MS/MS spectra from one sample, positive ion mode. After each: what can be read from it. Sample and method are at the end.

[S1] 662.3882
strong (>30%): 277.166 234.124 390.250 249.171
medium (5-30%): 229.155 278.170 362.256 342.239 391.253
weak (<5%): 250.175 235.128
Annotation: Unknown. Eluted at 3.9 min.

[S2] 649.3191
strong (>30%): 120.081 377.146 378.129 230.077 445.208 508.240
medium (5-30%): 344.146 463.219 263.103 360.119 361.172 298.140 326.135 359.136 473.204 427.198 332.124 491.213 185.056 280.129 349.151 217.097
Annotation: Unknown. Eluted at 3.9 min.

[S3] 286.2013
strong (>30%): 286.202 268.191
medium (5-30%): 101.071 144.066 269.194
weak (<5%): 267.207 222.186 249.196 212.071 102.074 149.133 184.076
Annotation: Composition C15H28NO4+; not identified further. Confidence 0.95. Eluted at 4.0 min.
Assigned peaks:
144.066 C6H10NO3+
222.186 C14H24NO+ loss of CH2O2 + H2O
268.191 C15H26NO3+ loss of H2O
286.202 C15H28NO4+ precursor

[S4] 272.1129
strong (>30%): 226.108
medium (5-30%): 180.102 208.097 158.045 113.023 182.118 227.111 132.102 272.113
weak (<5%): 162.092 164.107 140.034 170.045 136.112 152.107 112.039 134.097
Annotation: Ion C12H18NO6+, likely [M+H]+ of C12H17NO6; structure open. Likely class: Carboxylic acids and derivatives. Confidence 0.95. Eluted at 4.2 min.
Assigned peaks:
113.023 C5H5O3+
132.102 C6H14NO2+
158.045 C6H8NO4+
180.102 C10H14NO2+ loss of C2H4O4
182.118 C10H16NO2+ loss of C2H2O4
208.097 C11H14NO3+ loss of CH2O2 + H2O
226.108 C11H16NO4+ loss of CH2O2
272.113 C12H18NO6+ precursor

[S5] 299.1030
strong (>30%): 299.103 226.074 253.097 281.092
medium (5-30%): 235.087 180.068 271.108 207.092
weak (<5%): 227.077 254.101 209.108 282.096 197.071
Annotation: Ion C16H15N2O4+, likely [M+H]+ of C16H14N2O4; structure open. Likely class: Harmala alkaloids. Confidence 0.99. Eluted at 4.2 min.
Chance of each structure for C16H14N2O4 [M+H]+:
CC(Cc1nc(C(=O)O)cc2c1[nH]c1ccccc12)C(=O)O (in silico): 0.15
O=C(O)CCCc1nc(C(=O)O)cc2c1[nH]c1ccccc12 (in silico): 0.03
other: 0.82
Assigned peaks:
180.068 C12H8N2+•
207.092 C14H11N2+ loss of C2H4O4
226.074 C13H10N2O2+•
235.087 C15H11N2O+ loss of CH2O2 + H2O
253.097 C15H13N2O2+ loss of CH2O2
271.108 C15H15N2O3+ loss of CO
281.092 C16H13N2O3+ loss of H2O
299.103 C16H15N2O4+ precursor

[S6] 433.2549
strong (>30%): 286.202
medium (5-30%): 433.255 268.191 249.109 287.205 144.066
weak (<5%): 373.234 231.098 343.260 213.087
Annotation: Ion C20H37N2O8+, likely [M+H]+ of C20H36N2O8; structure open. Likely class: Carboxylic acids and derivatives. Confidence 0.98. Eluted at 4.2 min.
Chance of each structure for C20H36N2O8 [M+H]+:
CCCCCCCCC(O)CC(=O)NC(C(=O)NC(CCC(=O)O)C(=O)O)C(C)O (in silico): 0.11
CCCCCCCCC(O)CC(=O)NC(CCC(=O)O)C(=O)NC(C(=O)O)C(C)O (in silico): 0.04
other: 0.85
Assigned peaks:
144.066 C6H10NO3+
231.098 C9H15N2O5+
249.109 C9H17N2O6+
268.191 C15H26NO3+
286.202 C15H28NO4+
373.234 C18H33N2O6+ loss of C2H4O2
433.255 C20H37N2O8+ precursor

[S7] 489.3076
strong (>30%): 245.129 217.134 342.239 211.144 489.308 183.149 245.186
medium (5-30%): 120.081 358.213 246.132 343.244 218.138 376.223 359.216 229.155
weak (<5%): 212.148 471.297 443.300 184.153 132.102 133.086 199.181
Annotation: Ion C26H41N4O5+, likely [M+H]+ of C26H40N4O5; structure open. Likely class: Polypeptides. Confidence 1.00. Eluted at 4.3 min.
Assigned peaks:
120.081 C8H10N+
183.149 C10H19N2O+
211.144 C11H19N2O2+
217.134 C13H17N2O+
229.155 C11H21N2O3+
245.129 C14H17N2O2+
245.186 C12H25N2O3+
342.239 C17H32N3O4+
358.213 C20H28N3O3+
376.223 C20H30N3O4+
489.308 C26H41N4O5+ precursor

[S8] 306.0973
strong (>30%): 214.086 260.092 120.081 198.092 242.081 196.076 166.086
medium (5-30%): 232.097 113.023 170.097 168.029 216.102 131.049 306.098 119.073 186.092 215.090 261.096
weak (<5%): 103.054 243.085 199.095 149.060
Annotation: Composition C15H16NO6+; not identified further. Likely class: Carboxylic acids and derivatives. Confidence 1.00. Eluted at 4.3 min.
Assigned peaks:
103.054 C8H7+
113.023 C5H5O3+
120.081 C8H10N+
131.049 C9H7O+
166.086 C9H12NO2+
168.029 C7H6NO4+
170.097 C12H12N+
186.092 C12H12NO+
196.076 C13H10NO+
198.092 C13H12NO+
214.086 C13H12NO2+ loss of C2H4O4
216.102 C13H14NO2+ loss of C2H2O4
232.097 C13H14NO3+ loss of C2H2O3
242.081 C14H12NO3+ loss of CH2O2 + H2O
260.092 C14H14NO4+ loss of CH2O2
306.098 C15H16NO6+ precursor

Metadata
Organism: Mucilaginibacter sp. OK098
Instrument: Q Exactive
Extract: methanol-water (1:1)
Material: culture supernatant
Method: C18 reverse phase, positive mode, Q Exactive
Medium: R2A
Strain: Mucilaginibacter sp. OK098
Title: Populus trees 153 microbial isolates
Repository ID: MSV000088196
